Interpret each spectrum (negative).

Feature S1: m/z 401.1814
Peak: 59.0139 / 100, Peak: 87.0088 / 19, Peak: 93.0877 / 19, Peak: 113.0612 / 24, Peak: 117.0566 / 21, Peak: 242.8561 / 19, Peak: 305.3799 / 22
The ion is C19H29O9-. Confidence 0.98. RT = 2.7 min Collision energy 30.
Peak formulas, by exact mass: 117.0566: C5H9O3-; 113.0612: C6H9O2-; 87.0088: C3H3O3-; 59.0139: C2H3O2-

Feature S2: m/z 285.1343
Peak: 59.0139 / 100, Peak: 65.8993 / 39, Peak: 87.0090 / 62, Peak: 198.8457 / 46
The ion is C14H21O6-. Confidence 0.90. RT = 2.6 min Collision energy 30.
Peak formulas, by exact mass: 87.0090: C3H3O3-; 59.0139: C2H3O2-

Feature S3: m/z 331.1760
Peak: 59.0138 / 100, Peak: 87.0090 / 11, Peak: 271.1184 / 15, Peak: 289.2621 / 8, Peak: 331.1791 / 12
The ion is C16H27O7-. Confidence 0.98. RT = 2.7 min Collision energy 30.
Peak formulas, by exact mass: 331.1791: C16H27O7- precursor; 271.1184: C13H19O6- (C3H8O lost); 87.0090: C3H3O3-; 59.0138: C2H3O2-

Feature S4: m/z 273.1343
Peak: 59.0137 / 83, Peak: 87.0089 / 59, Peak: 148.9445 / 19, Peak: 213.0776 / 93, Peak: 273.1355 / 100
The ion is C13H21O6-. Confidence 0.99. RT = 2.7 min Collision energy 30.
Peak formulas, by exact mass: 273.1355: C13H21O6- precursor; 213.0776: C10H13O5- (C3H8O lost); 87.0089: C3H3O3-; 59.0137: C2H3O2-

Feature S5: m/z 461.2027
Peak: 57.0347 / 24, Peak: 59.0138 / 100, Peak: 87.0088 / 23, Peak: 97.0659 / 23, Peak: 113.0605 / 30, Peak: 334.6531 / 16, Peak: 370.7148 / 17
The ion is C21H33O11-. Confidence 0.99. RT = 2.7 min Collision energy 30.
Peak formulas, by exact mass: 113.0605: C6H9O2-; 97.0659: C6H9O-; 87.0088: C3H3O3-; 59.0138: C2H3O2-; 57.0347: C3H5O-

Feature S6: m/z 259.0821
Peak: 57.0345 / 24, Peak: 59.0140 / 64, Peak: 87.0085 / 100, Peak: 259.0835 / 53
The ion is C11H15O7-. Confidence 0.99. RT = 2.6 min Collision energy 30.
Peak formulas, by exact mass: 259.0835: C11H15O7- precursor; 87.0085: C3H3O3-; 59.0140: C2H3O2-; 57.0345: C3H5O-

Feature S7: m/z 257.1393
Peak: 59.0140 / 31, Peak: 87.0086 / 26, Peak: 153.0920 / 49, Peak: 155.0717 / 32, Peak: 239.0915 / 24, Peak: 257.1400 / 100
The ion is C13H21O5-. Confidence 0.94. RT = 2.7 min Collision energy 30.
Peak formulas, by exact mass: 257.1400: C13H21O5- precursor; 155.0717: C8H11O3-; 153.0920: C9H13O2-; 87.0086: C3H3O3-; 59.0140: C2H3O2-

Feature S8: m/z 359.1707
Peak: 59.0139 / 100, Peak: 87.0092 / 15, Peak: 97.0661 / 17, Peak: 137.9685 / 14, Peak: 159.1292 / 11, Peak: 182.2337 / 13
The ion is C17H27O8-. Confidence 0.97. RT = 2.7 min Collision energy 30.
Peak formulas, by exact mass: 97.0661: C6H9O-; 87.0092: C3H3O3-; 59.0139: C2H3O2-

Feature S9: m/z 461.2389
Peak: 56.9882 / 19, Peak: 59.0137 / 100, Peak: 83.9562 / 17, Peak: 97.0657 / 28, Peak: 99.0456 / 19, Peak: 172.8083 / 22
The ion is C22H37O10-. Confidence 0.96. RT = 2.7 min Collision energy 30.
Peak formulas, by exact mass: 99.0456: C5H7O2-; 97.0657: C6H9O-; 59.0137: C2H3O2-

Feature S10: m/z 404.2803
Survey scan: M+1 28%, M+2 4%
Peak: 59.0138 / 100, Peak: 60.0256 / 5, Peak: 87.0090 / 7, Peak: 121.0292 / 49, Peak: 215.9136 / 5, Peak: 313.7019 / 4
The ion is C24H38NO4-. Confidence 0.94. RT = 2.7 min Collision energy 30.
Peak formulas, by exact mass: 121.0292: C7H5O2-; 87.0090: C3H3O3-; 59.0138: C2H3O2-

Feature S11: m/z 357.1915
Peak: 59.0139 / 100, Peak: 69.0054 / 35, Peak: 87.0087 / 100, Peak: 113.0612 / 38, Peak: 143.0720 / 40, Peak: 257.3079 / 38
The ion is C18H29O7-. Confidence 0.99. RT = 2.7 min Collision energy 30.
Peak formulas, by exact mass: 143.0720: C7H11O3-; 113.0612: C6H9O2-; 87.0087: C3H3O3-; 59.0139: C2H3O2-

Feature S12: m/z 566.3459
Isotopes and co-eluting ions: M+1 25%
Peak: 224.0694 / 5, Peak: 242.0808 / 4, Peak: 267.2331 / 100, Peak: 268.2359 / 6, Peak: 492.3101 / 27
The ion is C27H53NO9P-. Class: Glycerophospholipids. Confidence 1.00. RT = 2.7 min Collision energy 30.
Peak formulas, by exact mass: 492.3101: C24H47NO7P- (C3H6O2 lost); 267.2331: C17H31O2-; 242.0808: C7H17NO6P-; 224.0694: C7H15NO5P-

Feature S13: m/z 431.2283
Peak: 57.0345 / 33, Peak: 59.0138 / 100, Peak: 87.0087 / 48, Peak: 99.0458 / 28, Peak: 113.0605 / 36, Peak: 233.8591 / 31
The ion is C21H35O9-. Confidence 0.95. RT = 2.7 min Collision energy 30.
Peak formulas, by exact mass: 113.0605: C6H9O2-; 99.0458: C5H7O2-; 87.0087: C3H3O3-; 59.0138: C2H3O2-; 57.0345: C3H5O-

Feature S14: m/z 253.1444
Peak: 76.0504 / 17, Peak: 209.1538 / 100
The ion is C14H21O4-. Confidence 1.00. RT = 2.6 min Collision energy 30.
Peak formulas, by exact mass: 209.1538: C13H21O2- (CO2 lost)

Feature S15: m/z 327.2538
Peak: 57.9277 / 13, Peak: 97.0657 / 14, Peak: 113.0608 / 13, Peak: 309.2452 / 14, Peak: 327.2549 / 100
The ion is C19H35O4-. Confidence 0.98. RT = 2.7 min Collision energy 30.
Peak formulas, by exact mass: 327.2549: C19H35O4- precursor; 113.0608: C6H9O2-; 97.0657: C6H9O-

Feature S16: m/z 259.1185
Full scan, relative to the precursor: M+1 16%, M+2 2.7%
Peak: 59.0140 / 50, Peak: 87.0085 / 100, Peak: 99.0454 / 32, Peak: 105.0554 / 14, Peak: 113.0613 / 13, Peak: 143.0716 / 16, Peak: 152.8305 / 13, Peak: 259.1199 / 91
The ion is C12H19O6-. Confidence 1.00. RT = 2.7 min Collision energy 30.
Peak formulas, by exact mass: 259.1199: C12H19O6- precursor; 143.0716: C7H11O3-; 113.0613: C6H9O2-; 105.0554: C4H9O3-; 99.0454: C5H7O2-; 87.0085: C3H3O3-; 59.0140: C2H3O2-

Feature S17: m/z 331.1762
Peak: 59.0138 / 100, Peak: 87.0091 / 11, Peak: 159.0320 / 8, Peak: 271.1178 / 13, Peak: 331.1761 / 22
The ion is C16H27O7-. Confidence 0.98. RT = 2.6 min Collision energy 30.
Peak formulas, by exact mass: 331.1761: C16H27O7- precursor; 271.1178: C13H19O6- (C3H8O lost); 87.0091: C3H3O3-; 59.0138: C2H3O2-

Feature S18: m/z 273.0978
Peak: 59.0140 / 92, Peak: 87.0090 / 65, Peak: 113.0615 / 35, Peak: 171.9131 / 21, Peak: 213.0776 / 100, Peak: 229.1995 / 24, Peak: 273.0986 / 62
The ion is C12H17O7-. Confidence 0.99. RT = 2.7 min Collision energy 30.
Peak formulas, by exact mass: 273.0986: C12H17O7- precursor; 213.0776: C10H13O5- (C2H4O2 lost); 113.0615: C6H9O2-; 87.0090: C3H3O3-; 59.0140: C2H3O2-

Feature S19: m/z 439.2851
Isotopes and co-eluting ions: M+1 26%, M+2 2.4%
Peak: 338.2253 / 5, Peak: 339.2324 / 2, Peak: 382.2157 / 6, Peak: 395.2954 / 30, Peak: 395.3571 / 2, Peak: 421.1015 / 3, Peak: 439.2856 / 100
C28H39O4-; most likely C28H40O4 as [M-H]-. No structure assigned. Confidence 0.89. RT = 2.7 min Collision energy 30.
Peak formulas, by exact mass: 439.2856: C28H39O4- precursor; 395.2954: C27H39O2- (CO2 lost); 382.2157: C24H30O4-•; 339.2324: C23H31O2-; 338.2253: C23H30O2-•

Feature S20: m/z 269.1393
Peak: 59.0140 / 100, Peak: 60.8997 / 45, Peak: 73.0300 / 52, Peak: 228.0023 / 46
The ion is C14H21O5-. Confidence 1.00. RT = 2.7 min Collision energy 30.
Peak formulas, by exact mass: 73.0300: C3H5O2-; 59.0140: C2H3O2-

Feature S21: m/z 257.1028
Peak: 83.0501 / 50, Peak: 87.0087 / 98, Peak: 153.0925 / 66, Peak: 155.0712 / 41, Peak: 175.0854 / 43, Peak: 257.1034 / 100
The ion is C12H17O6-. Confidence 0.98. RT = 2.7 min Collision energy 30.
Peak formulas, by exact mass: 257.1034: C12H17O6- precursor; 155.0712: C8H11O3-; 153.0925: C9H13O2-; 87.0087: C3H3O3-; 83.0501: C5H7O-

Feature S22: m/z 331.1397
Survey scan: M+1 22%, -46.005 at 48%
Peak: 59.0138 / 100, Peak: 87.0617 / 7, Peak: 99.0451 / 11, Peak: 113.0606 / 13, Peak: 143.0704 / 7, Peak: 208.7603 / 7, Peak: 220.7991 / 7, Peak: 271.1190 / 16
The ion is C15H23O8-. Confidence 1.00. RT = 2.7 min Collision energy 30.
Peak formulas, by exact mass: 271.1190: C13H19O6- (C2H4O2 lost); 113.0606: C6H9O2-; 99.0451: C5H7O2-; 59.0138: C2H3O2-

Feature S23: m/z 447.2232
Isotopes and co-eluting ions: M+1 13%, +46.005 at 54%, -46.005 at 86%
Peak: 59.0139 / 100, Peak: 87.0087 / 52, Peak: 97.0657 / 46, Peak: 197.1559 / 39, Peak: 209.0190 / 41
The ion is C21H35O10-. Confidence 0.90. RT = 2.6 min Collision energy 30.
Peak formulas, by exact mass: 97.0657: C6H9O-; 87.0087: C3H3O3-; 59.0139: C2H3O2-

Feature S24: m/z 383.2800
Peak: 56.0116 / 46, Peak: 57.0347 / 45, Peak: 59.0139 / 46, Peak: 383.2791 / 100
The ion is C22H39O5-. Confidence 0.92. RT = 2.7 min Collision energy 30.
Peak formulas, by exact mass: 383.2791: C22H39O5- precursor; 59.0139: C2H3O2-; 57.0347: C3H5O-

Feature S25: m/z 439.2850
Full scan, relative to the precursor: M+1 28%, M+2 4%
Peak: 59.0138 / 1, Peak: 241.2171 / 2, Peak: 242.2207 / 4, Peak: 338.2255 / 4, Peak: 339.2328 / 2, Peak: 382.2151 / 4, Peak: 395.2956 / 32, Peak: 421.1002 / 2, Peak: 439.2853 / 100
C28H39O4-; most likely C28H40O4 as [M-H]-. No structure assigned. Confidence 0.88. RT = 2.6 min Collision energy 30.
Peak formulas, by exact mass: 439.2853: C28H39O4- precursor; 395.2956: C27H39O2- (CO2 lost); 382.2151: C24H30O4-•; 339.2328: C23H31O2-; 338.2255: C23H30O2-•; 241.2171: C15H29O2-; 59.0138: C2H3O2-

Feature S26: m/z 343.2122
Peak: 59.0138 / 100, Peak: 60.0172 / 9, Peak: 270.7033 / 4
The ion is C18H31O6-. Confidence 0.98. RT = 2.6 min Collision energy 30.
Peak formulas, by exact mass: 59.0138: C2H3O2-

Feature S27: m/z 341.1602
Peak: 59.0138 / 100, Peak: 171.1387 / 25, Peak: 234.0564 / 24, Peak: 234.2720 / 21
The ion is C17H25O7-. Confidence 0.90. RT = 2.6 min Collision energy 30.
Peak formulas, by exact mass: 171.1387: C10H19O2-; 59.0138: C2H3O2-

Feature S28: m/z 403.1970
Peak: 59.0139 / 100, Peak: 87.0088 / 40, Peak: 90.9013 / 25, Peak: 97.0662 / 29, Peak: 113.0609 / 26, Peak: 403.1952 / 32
The ion is C19H31O9-. Confidence 0.92. RT = 2.7 min Collision energy 30.
Peak formulas, by exact mass: 403.1952: C19H31O9- precursor; 113.0609: C6H9O2-; 97.0662: C6H9O-; 87.0088: C3H3O3-; 59.0139: C2H3O2-

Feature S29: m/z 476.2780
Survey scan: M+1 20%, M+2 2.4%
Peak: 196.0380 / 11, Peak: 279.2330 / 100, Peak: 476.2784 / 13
Level 3: LPE 18:2 | C23H44NO7P | [M-H]-. RT = 2.6 min Collision energy 30.
Peak formulas, by exact mass: 476.2784: C23H43NO7P- precursor; 279.2330: C18H31O2-; 196.0380: C5H11NO5P-

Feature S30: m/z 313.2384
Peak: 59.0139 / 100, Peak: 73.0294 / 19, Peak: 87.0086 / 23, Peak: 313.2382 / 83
The ion is C18H33O4-. Confidence 0.92. RT = 2.6 min Collision energy 30.
Peak formulas, by exact mass: 313.2382: C18H33O4- precursor; 87.0086: C3H3O3-; 73.0294: C3H5O2-; 59.0139: C2H3O2-

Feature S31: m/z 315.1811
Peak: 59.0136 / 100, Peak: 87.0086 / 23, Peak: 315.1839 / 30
The ion is C16H27O6-. Confidence 0.99. RT = 2.7 min Collision energy 30.
Peak formulas, by exact mass: 315.1839: C16H27O6- precursor; 87.0086: C3H3O3-; 59.0136: C2H3O2-

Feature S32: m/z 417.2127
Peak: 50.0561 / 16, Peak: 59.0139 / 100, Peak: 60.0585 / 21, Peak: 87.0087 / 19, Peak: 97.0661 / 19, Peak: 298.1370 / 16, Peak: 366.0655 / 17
The ion is C20H33O9-. Confidence 0.97. RT = 2.6 min Collision energy 30.
Peak formulas, by exact mass: 97.0661: C6H9O-; 87.0087: C3H3O3-; 59.0139: C2H3O2-

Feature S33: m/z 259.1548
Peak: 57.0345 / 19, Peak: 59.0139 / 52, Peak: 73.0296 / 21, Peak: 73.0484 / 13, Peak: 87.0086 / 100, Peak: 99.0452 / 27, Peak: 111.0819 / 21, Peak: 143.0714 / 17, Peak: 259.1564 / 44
The ion is C13H23O5-. Confidence 1.00. RT = 2.7 min Collision energy 30.
Peak formulas, by exact mass: 259.1564: C13H23O5- precursor; 143.0714: C7H11O3-; 111.0819: C7H11O-; 99.0452: C5H7O2-; 87.0086: C3H3O3-; 73.0296: C3H5O2-; 59.0139: C2H3O2-; 57.0345: C3H5O-

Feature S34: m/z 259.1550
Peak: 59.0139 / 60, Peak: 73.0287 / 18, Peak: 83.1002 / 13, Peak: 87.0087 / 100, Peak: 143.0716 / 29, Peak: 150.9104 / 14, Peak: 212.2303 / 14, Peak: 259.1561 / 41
The ion is C13H23O5-. Confidence 0.99. RT = 2.6 min Collision energy 30.
Peak formulas, by exact mass: 259.1561: C13H23O5- precursor; 143.0716: C7H11O3-; 87.0087: C3H3O3-; 73.0287: C3H5O2-; 59.0139: C2H3O2-

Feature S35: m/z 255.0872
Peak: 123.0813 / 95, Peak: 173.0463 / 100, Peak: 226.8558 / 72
The ion is C12H15O6-. Confidence 0.95. RT = 2.7 min Collision energy 30.
Peak formulas, by exact mass: 173.0463: C7H9O5- (C5H6O lost); 123.0813: C8H11O-

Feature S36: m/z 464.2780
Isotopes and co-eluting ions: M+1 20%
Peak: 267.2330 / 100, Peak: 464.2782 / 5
Level 3: LPE 17:1 | C22H44NO7P | [M-H]-. RT = 2.7 min Collision energy 30.
Peak formulas, by exact mass: 464.2782: C22H43NO7P- precursor; 267.2330: C17H31O2-

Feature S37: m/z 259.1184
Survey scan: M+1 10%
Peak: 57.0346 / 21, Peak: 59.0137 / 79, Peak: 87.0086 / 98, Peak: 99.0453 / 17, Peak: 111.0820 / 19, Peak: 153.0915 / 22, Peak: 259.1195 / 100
The ion is C12H19O6-. Confidence 1.00. RT = 2.6 min Collision energy 30.
Peak formulas, by exact mass: 259.1195: C12H19O6- precursor; 153.0915: C9H13O2-; 111.0820: C7H11O-; 99.0453: C5H7O2-; 87.0086: C3H3O3-; 59.0137: C2H3O2-; 57.0346: C3H5O-

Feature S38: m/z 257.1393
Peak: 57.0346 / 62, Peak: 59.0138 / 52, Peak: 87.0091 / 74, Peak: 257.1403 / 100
The ion is C13H21O5-. Confidence 0.97. RT = 2.6 min Collision energy 30.
Peak formulas, by exact mass: 257.1403: C13H21O5- precursor; 87.0091: C3H3O3-; 59.0138: C2H3O2-; 57.0346: C3H5O-

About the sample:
Species: Caenorhabditis elegans
Acquired on: Thermo Orbitrap ID-X Tribrid
Study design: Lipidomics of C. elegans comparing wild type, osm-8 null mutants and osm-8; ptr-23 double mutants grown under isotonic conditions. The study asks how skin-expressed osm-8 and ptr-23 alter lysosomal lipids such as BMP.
This injection: method: negative mode lipidomics, C18; medium: NGM plates with OP50, 51 mM NaCl; genotype: osm-8(dr170) ptr-23(dr180) double mutant; time: day 1 adult; material: whole worms (day 1 adults)
Data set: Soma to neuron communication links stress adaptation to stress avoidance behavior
